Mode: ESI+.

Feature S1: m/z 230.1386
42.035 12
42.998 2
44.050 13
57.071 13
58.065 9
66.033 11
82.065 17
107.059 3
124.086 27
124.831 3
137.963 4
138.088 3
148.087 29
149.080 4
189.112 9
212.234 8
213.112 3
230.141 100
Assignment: Ion formula C12H16N5+; adduct and structure open. Class: Diazines.
Peak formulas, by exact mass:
- m/z 230.141 C12H16N5+ (precursor)
- m/z 213.112 C12H13N4+ (NH3 lost)
- m/z 189.112 C10H13N4+ (C2H3N lost)
- m/z 148.087 C8H10N3+ (C4H6N2 lost)
- m/z 124.086 C6H10N3+
- m/z 107.059 C6H7N2+
- m/z 82.065 C5H8N+
- m/z 66.033 C4H4N+
- m/z 58.065 C3H8N+
- m/z 57.071 C4H9+
- m/z 44.050 C2H6N+
- m/z 42.035 C2H4N+

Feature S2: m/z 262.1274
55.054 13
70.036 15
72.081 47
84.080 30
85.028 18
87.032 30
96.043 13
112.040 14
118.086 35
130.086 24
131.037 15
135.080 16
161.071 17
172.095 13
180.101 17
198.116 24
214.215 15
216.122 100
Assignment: Ion formula C11H20NO6+; adduct and structure open. Class: Carboxylic acids and derivatives.
Ranked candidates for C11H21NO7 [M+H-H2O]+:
- N-(1-Deoxy-1-fructosyl)valine, CC(C)C(NCC1(O)OC(CO)C(O)C1O)C(=O)O 15%
- CC(C)C(NCC(=O)C(O)C(O)C(O)CO)C(=O)O 10%
- N-(1-deoxy-fructopyranos-1-yl)-valine betaine, CC(C)C(NCC1(O)OCC(O)C(O)C1O)C(=O)O 4%
- other 71%
Peak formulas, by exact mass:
- m/z 216.122 C10H18NO4+ (CH2O2 lost)
- m/z 180.101 C10H14NO2+ (CH6O4 lost)
- m/z 172.095 C8H14NO3+ (C3H6O3 lost)
- m/z 135.080 C9H11O+
- m/z 130.086 C6H12NO2+
- m/z 118.086 C5H12NO2+
- m/z 112.040 C5H6NO2+
- m/z 96.043 C5H6NO+
- m/z 85.028 C4H5O2+
- m/z 84.080 C5H10N+
- m/z 72.081 C4H10N+
- m/z 55.054 C4H7+

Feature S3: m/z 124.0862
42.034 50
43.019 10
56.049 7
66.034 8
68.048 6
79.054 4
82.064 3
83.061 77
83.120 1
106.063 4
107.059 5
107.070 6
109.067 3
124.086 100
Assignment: Ion formula C6H10N3+; adduct and structure open.
Peak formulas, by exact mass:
- m/z 124.086 C6H10N3+ (precursor)
- m/z 107.059 C6H7N2+ (NH3 lost)
- m/z 83.061 C4H7N2+ (C2H3N lost)
- m/z 82.064 C5H8N+ (CH2N2 lost)
- m/z 68.048 C4H6N+ (C2H4N2 lost)
- m/z 66.034 C4H4N+ (C2H6N2 lost)
- m/z 56.049 C3H6N+ (C3H4N2 lost)
- m/z 42.034 C2H4N+ (C4H6N2 lost)

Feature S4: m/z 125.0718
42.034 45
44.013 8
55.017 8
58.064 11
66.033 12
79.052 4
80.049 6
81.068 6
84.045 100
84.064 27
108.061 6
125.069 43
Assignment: Ion formula C6H9N2O+; adduct and structure open.
Peak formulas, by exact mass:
- m/z 84.045 C4H6NO+ (C2H3N lost)
- m/z 80.049 C5H6N+ (CH3NO lost)
- m/z 66.033 C4H4N+ (C2H5NO lost)
- m/z 58.064 C3H8N+ (C3HNO lost)
- m/z 55.017 C3H3O+ (C3H6N2 lost)
- m/z 44.013 CH2NO+ (C5H7N lost)
- m/z 42.034 C2H4N+ (C4H5NO lost)

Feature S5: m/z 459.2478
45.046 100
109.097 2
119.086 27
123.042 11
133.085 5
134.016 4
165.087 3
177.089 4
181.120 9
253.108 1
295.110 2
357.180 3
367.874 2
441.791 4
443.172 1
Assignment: No confident match or formula.

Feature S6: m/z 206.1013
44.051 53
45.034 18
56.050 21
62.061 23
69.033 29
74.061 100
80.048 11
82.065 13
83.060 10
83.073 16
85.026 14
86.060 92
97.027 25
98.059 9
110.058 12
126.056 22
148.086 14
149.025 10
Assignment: Ion formula C8H16NO5+; adduct and structure open.
Peak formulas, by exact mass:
- m/z 126.056 C6H8NO2+ (C2H8O3 lost)
- m/z 110.058 C6H8NO+ (C2H8O4 lost)
- m/z 98.059 C5H8NO+
- m/z 97.027 C5H5O2+
- m/z 86.060 C4H8NO+
- m/z 82.065 C5H8N+
- m/z 80.048 C5H6N+
- m/z 74.061 C3H8NO+
- m/z 69.033 C4H5O+
- m/z 62.061 C2H8NO+
- m/z 56.050 C3H6N+
- m/z 45.034 C2H5O+
- m/z 44.051 C2H6N+

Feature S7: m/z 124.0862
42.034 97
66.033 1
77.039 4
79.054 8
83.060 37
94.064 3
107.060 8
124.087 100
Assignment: Ion formula C6H10N3+; adduct and structure open.
Peak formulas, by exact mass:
- m/z 124.087 C6H10N3+ (precursor)
- m/z 107.060 C6H7N2+ (NH3 lost)
- m/z 83.060 C4H7N2+ (C2H3N lost)
- m/z 42.034 C2H4N+ (C4H6N2 lost)

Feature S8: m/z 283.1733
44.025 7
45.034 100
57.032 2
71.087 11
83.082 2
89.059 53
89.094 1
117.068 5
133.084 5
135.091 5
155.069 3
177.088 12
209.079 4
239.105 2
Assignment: Best structure, with high confidence: Hexaethylene glycol, OCCOCCOCCOCCOCCOCCO (C12H26O7, [M+H]+). Class: Organooxygen compounds.
Ranked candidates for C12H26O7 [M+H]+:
- Hexaethylene glycol, OCCOCCOCCOCCOCCOCCO 94%
- other 6%
Peak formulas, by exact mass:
- m/z 89.059 C4H9O2+ from *CCOCCO
- m/z 71.087 C5H11+
- m/z 45.034 C2H5O+

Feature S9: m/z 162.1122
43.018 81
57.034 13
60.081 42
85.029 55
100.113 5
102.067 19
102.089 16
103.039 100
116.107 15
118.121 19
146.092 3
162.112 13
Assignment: Ion formula C7H16NO3+; adduct and structure open. Class: Organonitrogen compounds.
Peak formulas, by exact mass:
- m/z 162.112 C7H16NO3+ (precursor)
- m/z 118.121 C6H16NO+ (CO2 lost)
- m/z 116.107 C6H14NO+ (CH2O2 lost)
- m/z 103.039 C4H7O3+ (C3H9N lost)
- m/z 100.113 C6H14N+ (CH2O3 lost)
- m/z 85.029 C4H5O2+ (C3H11NO lost)
- m/z 60.081 C3H10N+
- m/z 57.034 C3H5O+
- m/z 43.018 C2H3O+

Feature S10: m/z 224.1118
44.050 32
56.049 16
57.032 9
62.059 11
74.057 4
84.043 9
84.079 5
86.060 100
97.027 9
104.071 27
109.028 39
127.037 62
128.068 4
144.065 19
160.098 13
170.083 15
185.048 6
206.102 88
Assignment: C8H18NO6+; most likely C8H17NO6 as [M+H]+. No structure assigned. Class: Organooxygen compounds.
Ranked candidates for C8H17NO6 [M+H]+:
- 6-(2-aminoethoxymethyl)oxane-2,3,4,5-tetrol, NCCOCC1OC(O)C(O)C(O)C1O 29%
- 6-[(2-hydroxyethylamino)methyl]oxane-2,3,4,5-tetrol, OCCNCC1OC(O)C(O)C(O)C1O 12%
- 3-(2-aminoethoxy)-6-(hydroxymethyl)oxane-2,4,5-triol, NCCOC1C(O)OC(CO)C(O)C1O 9%
- other 50%
Peak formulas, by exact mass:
- m/z 206.102 C8H16NO5+ (H2O lost)
- m/z 160.098 C7H14NO3+ (CH2O2 + H2O lost)
- m/z 144.065 C6H10NO3+ (C2H8O3 lost)
- m/z 109.028 C6H5O2+
- m/z 104.071 C4H10NO2+
- m/z 97.027 C5H5O2+
- m/z 86.060 C4H8NO+
- m/z 84.079 C5H10N+
- m/z 84.043 C4H6NO+
- m/z 62.059 C2H8NO+
- m/z 56.049 C3H6N+
- m/z 44.050 C2H6N+

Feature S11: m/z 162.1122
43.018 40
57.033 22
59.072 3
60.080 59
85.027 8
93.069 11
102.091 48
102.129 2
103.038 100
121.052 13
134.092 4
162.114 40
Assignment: Ion formula C7H16NO3+; adduct and structure open. Class: Organonitrogen compounds.
Peak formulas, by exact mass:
- m/z 103.038 C4H7O3+ (C3H9N lost)
- m/z 102.091 C5H12NO+ (C2H4O2 lost)
- m/z 85.027 C4H5O2+ (C3H11NO lost)
- m/z 60.080 C3H10N+
- m/z 57.033 C3H5O+
- m/z 43.018 C2H3O+

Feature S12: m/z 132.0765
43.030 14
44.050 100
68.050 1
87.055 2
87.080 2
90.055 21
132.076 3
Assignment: Putatively Creatine (C4H9N3O2, [M+H]+): CN(CC(=O)O)C(=N)N. Class: Organic acids and derivatives / Carboxylic acids and derivatives. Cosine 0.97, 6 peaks.
Peak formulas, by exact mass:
- m/z 132.076 C4H10N3O2+ (precursor)
- m/z 90.055 C3H8NO2+ (CH2N2 lost)
- m/z 87.055 C3H7N2O+ (CH3NO lost)
- m/z 44.050 C2H6N+ (C2H4N2O2 lost)

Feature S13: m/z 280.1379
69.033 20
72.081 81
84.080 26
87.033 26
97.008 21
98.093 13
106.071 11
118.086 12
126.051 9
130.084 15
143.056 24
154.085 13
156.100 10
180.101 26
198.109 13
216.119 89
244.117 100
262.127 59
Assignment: C11H22NO7+; most likely C11H21NO7 as [M+H]+. No structure assigned. Class: Carboxylic acids and derivatives.
Ranked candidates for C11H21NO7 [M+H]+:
- CC(C)C(NCC(=O)C(O)C(O)C(O)CO)C(=O)O 22%
- N-(1-Deoxy-1-fructosyl)valine, CC(C)C(NCC1(O)OC(CO)C(O)C1O)C(=O)O 20%
- N-(1-deoxy-fructopyranos-1-yl)-valine betaine, CC(C)C(NCC1(O)OCC(O)C(O)C1O)C(=O)O 19%
- CC(C)C(NC(C=O)C(O)C(O)C(O)CO)C(=O)O 8%
- other 31%
Peak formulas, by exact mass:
- m/z 262.127 C11H20NO6+ (H2O lost)
- m/z 244.117 C11H18NO5+ (2 H2O lost)
- m/z 180.101 C10H14NO2+
- m/z 156.100 C8H14NO2+
- m/z 154.085 C8H12NO2+
- m/z 118.086 C5H12NO2+
- m/z 84.080 C5H10N+
- m/z 72.081 C4H10N+
- m/z 69.033 C4H5O+

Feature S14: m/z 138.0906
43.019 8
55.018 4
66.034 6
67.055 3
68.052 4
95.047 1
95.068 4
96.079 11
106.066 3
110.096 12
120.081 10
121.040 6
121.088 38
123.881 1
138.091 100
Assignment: Ion formula C8H12NO+; adduct and structure open.
Ranked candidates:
- 2,4,6-Trimethylpyridine 1-oxide, Cc1cc(C)[n+]([O-])c(C)c1 as [M+H]+ 8%
- 1-hydroxy-2,4,5-trimethylpyridin-1-ium, Cc1cc(C)[n+](O)cc1C as [M]+ 4%
- 1-hydroxy-2,3,6-trimethylpyridin-1-ium, Cc1ccc(C)[n+](O)c1C as [M]+ 4%
- other 84%
Peak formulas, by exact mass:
- m/z 138.091 C8H12NO+ (precursor)
- m/z 120.081 C8H10N+ (H2O lost)
- m/z 110.096 C7H12N+ (CO lost)
- m/z 106.066 C7H8N+ (CH4O lost)
- m/z 96.079 C6H10N+ (C2H2O lost)
- m/z 67.055 C5H7+ (C3H5NO lost)
- m/z 66.034 C4H4N+ (C4H8O lost)
- m/z 55.018 C3H3O+ (C5H9N lost)
- m/z 43.019 C2H3O+ (C6H9N lost)

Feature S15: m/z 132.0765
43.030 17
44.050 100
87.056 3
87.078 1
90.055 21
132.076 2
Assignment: Best structure, with high confidence: Creatine, CN(CC(=O)O)C(=N)N (C4H9N3O2, [M+H]+). Class: Carboxylic acids and derivatives.
Ranked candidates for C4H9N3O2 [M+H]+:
- Creatine, CN(CC(=O)O)C(=N)N 91%
- other 9%
Peak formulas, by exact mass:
- m/z 132.076 C4H10N3O2+ (precursor)
- m/z 90.055 C3H8NO2+ (CH2N2 lost)
- m/z 44.050 C2H6N+ (C2H4N2O2 lost)

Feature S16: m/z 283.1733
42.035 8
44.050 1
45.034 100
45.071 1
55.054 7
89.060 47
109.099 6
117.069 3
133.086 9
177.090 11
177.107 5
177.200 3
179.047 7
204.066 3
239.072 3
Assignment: Best structure, with high confidence: Hexaethylene glycol, OCCOCCOCCOCCOCCOCCO (C12H26O7, [M+H]+). Class: Organooxygen compounds.
Ranked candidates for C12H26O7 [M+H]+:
- Hexaethylene glycol, OCCOCCOCCOCCOCCOCCO 94%
- other 6%
Peak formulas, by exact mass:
- m/z 133.086 C6H13O3+ from *CCOCCOCCO
- m/z 89.060 C4H9O2+ from *CCOCCO
- m/z 55.054 C4H7+
- m/z 45.034 C2H5O+

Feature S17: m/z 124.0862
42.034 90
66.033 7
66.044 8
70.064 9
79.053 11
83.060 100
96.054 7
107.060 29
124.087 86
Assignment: Ion formula C6H10N3+; adduct and structure open. May be an in-source fragment.
Peak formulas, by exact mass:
- m/z 124.087 C6H10N3+ (precursor)
- m/z 107.060 C6H7N2+ (NH3 lost)
- m/z 83.060 C4H7N2+ (C2H3N lost)
- m/z 70.064 C4H8N+ (C2H2N2 lost)
- m/z 66.033 C4H4N+ (C2H6N2 lost)
- m/z 42.034 C2H4N+ (C4H6N2 lost)

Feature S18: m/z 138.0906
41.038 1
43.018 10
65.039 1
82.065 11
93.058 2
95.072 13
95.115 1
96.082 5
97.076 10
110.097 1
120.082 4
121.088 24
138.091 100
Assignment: C8H12NO+; most likely C8H11NO as [M+H]+. No structure assigned.
Ranked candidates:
- 2,4,6-Trimethylpyridine 1-oxide, Cc1cc(C)[n+]([O-])c(C)c1 as [M+H]+ 24%
- 1-hydroxy-2,4,5-trimethylpyridin-1-ium, Cc1cc(C)[n+](O)cc1C as [M]+ 13%
- 1-hydroxy-2,3,6-trimethylpyridin-1-ium, Cc1ccc(C)[n+](O)c1C as [M]+ 9%
- 1-hydroxy-2,3,4-trimethylpyridin-1-ium, Cc1cc[n+](O)c(C)c1C as [M]+ 7%
- 2,3,5-trimethyl-1-oxidopyridin-1-ium, Cc1cc(C)c(C)[n+]([O-])c1 as [M+H]+ 4%
- other 43%
Peak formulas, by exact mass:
- m/z 138.091 C8H12NO+ (precursor)
- m/z 110.097 C7H12N+ (CO lost)
- m/z 96.082 C6H10N+ (C2H2O lost)
- m/z 82.065 C5H8N+ (C3H4O lost)
- m/z 43.018 C2H3O+ (C6H9N lost)
- m/z 41.038 C3H5+ (C5H7NO lost)

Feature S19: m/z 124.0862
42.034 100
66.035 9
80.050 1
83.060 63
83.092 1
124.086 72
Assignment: Ion formula C6H10N3+; adduct and structure open.
Peak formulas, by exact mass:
- m/z 124.086 C6H10N3+ (precursor)
- m/z 83.060 C4H7N2+ (C2H3N lost)
- m/z 66.035 C4H4N+ (C2H6N2 lost)
- m/z 42.034 C2H4N+ (C4H6N2 lost)

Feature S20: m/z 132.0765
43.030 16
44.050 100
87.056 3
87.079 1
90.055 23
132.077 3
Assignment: Best structure, with high confidence: Creatine, CN(CC(=O)O)C(=N)N (C4H9N3O2, [M+H]+). Class: Carboxylic acids and derivatives.
Ranked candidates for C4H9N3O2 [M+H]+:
- Creatine, CN(CC(=O)O)C(=N)N 91%
- other 9%
Peak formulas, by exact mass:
- m/z 132.077 C4H10N3O2+ (precursor)
- m/z 90.055 C3H8NO2+ (CH2N2 lost)
- m/z 44.050 C2H6N+ (C2H4N2O2 lost)

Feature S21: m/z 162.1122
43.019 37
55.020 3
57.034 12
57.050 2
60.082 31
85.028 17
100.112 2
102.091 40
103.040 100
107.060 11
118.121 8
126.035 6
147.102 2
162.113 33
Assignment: Ion formula C7H16NO3+; adduct and structure open. Class: Organonitrogen compounds.
Peak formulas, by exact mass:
- m/z 162.113 C7H16NO3+ (precursor)
- m/z 118.121 C6H16NO+ (CO2 lost)
- m/z 103.040 C4H7O3+ (C3H9N lost)
- m/z 102.091 C5H12NO+ (C2H4O2 lost)
- m/z 85.028 C4H5O2+ (C3H11NO lost)
- m/z 60.082 C3H10N+
- m/z 57.034 C3H5O+
- m/z 43.019 C2H3O+

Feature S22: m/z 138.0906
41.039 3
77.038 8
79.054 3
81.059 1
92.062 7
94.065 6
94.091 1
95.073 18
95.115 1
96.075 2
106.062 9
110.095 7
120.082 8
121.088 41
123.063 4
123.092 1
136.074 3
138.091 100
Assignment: C8H12NO+; most likely C8H11NO as [M+H]+. No structure assigned.
Ranked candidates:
- 2,4,6-Trimethylpyridine 1-oxide, Cc1cc(C)[n+]([O-])c(C)c1 as [M+H]+ 25%
- 1-hydroxy-2,4,5-trimethylpyridin-1-ium, Cc1cc(C)[n+](O)cc1C as [M]+ 13%
- 1-hydroxy-2,3,6-trimethylpyridin-1-ium, Cc1ccc(C)[n+](O)c1C as [M]+ 9%
- 1-hydroxy-2,3,4-trimethylpyridin-1-ium, Cc1cc[n+](O)c(C)c1C as [M]+ 7%
- 2,3,5-trimethyl-1-oxidopyridin-1-ium, Cc1cc(C)c(C)[n+]([O-])c1 as [M+H]+ 4%
- other 42%
Peak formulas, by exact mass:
- m/z 138.091 C8H12NO+ (precursor)
- m/z 120.082 C8H10N+ (H2O lost)
- m/z 110.095 C7H12N+ (CO lost)
- m/z 94.065 C6H8N+ (C2H4O lost)
- m/z 79.054 C6H7+ (C2H5NO lost)
- m/z 77.038 C6H5+ (C2H7NO lost)
- m/z 41.039 C3H5+ (C5H7NO lost)

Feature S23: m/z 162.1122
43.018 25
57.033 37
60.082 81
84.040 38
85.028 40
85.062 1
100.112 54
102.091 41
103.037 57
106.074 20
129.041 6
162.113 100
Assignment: Ion formula C7H16NO3+; adduct and structure open. Class: Organonitrogen compounds.
Peak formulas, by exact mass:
- m/z 162.113 C7H16NO3+ (precursor)
- m/z 103.037 C4H7O3+ (C3H9N lost)
- m/z 102.091 C5H12NO+ (C2H4O2 lost)
- m/z 100.112 C6H14N+ (CH2O3 lost)
- m/z 85.028 C4H5O2+ (C3H11NO lost)
- m/z 60.082 C3H10N+
- m/z 57.033 C3H5O+
- m/z 43.018 C2H3O+

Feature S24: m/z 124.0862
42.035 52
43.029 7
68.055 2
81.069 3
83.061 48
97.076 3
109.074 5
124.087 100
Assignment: Ion formula C6H10N3+; adduct and structure open. May be an in-source fragment.
Peak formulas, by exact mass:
- m/z 124.087 C6H10N3+ (precursor)
- m/z 97.076 C5H9N2+ (HCN lost)
- m/z 83.061 C4H7N2+ (C2H3N lost)
- m/z 42.035 C2H4N+ (C4H6N2 lost)

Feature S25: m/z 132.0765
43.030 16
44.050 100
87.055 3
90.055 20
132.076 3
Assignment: Best structure, with high confidence: Creatine, CN(CC(=O)O)C(=N)N (C4H9N3O2, [M+H]+). Class: Carboxylic acids and derivatives.
Ranked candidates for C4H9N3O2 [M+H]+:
- Creatine, CN(CC(=O)O)C(=N)N 91%
- other 9%
Peak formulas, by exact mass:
- m/z 132.076 C4H10N3O2+ (precursor)
- m/z 90.055 C3H8NO2+ (CH2N2 lost)
- m/z 44.050 C2H6N+ (C2H4N2O2 lost)

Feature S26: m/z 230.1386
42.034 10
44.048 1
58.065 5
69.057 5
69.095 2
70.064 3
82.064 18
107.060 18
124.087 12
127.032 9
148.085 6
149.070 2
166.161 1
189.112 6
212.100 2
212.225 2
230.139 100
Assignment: Ion formula C12H16N5+; adduct and structure open. Class: Diazines.
Peak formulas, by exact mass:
- m/z 230.139 C12H16N5+ (precursor)
- m/z 189.112 C10H13N4+ (C2H3N lost)
- m/z 124.087 C6H10N3+
- m/z 107.060 C6H7N2+
- m/z 82.064 C5H8N+
- m/z 70.064 C4H8N+
- m/z 58.065 C3H8N+
- m/z 44.048 C2H6N+
- m/z 42.034 C2H4N+

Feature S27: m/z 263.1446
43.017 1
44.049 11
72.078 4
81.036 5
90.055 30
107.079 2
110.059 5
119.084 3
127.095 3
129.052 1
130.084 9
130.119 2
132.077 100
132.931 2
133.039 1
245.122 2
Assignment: Ion formula C8H19N6O4+; adduct and structure open. Class: Carboxylic acids and derivatives.
Peak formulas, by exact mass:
- m/z 132.077 C4H10N3O2+
- m/z 90.055 C3H8NO2+
- m/z 44.049 C2H6N+

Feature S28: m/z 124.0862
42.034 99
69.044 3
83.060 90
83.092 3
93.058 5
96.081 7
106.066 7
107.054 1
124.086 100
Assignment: Ion formula C6H10N3+; adduct and structure open.
Peak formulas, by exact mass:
- m/z 124.086 C6H10N3+ (precursor)
- m/z 83.060 C4H7N2+ (C2H3N lost)
- m/z 42.034 C2H4N+ (C4H6N2 lost)

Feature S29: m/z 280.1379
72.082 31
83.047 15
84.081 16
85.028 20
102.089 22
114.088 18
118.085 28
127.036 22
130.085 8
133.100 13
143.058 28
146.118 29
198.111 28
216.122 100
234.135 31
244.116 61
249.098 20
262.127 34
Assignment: C11H22NO7+; most likely C11H21NO7 as [M+H]+. No structure assigned. Class: Carboxylic acids and derivatives.
Ranked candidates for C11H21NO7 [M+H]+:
- CC(C)C(NCC(=O)C(O)C(O)C(O)CO)C(=O)O 10%
- N-(1-Deoxy-1-fructosyl)valine, CC(C)C(NCC1(O)OC(CO)C(O)C1O)C(=O)O 8%
- N-(1-deoxy-fructopyranos-1-yl)-valine betaine, CC(C)C(NCC1(O)OCC(O)C(O)C1O)C(=O)O 3%
- other 79%
Peak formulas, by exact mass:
- m/z 262.127 C11H20NO6+ (H2O lost)
- m/z 249.098 C10H17O7+ (CH5N lost)
- m/z 244.116 C11H18NO5+ (2 H2O lost)
- m/z 234.135 C10H20NO5+ (CH2O2 lost)
- m/z 216.122 C10H18NO4+ (CH2O2 + H2O lost)
- m/z 198.111 C10H16NO3+ (CH6O4 lost)
- m/z 146.118 C7H16NO2+
- m/z 133.100 C10H13+
- m/z 130.085 C6H12NO2+
- m/z 118.085 C5H12NO2+
- m/z 85.028 C4H5O2+
- m/z 84.081 C5H10N+
- m/z 72.082 C4H10N+

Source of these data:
Source: Homo sapiens
MS platform: 6545 Q-TOF LC/MS
Study: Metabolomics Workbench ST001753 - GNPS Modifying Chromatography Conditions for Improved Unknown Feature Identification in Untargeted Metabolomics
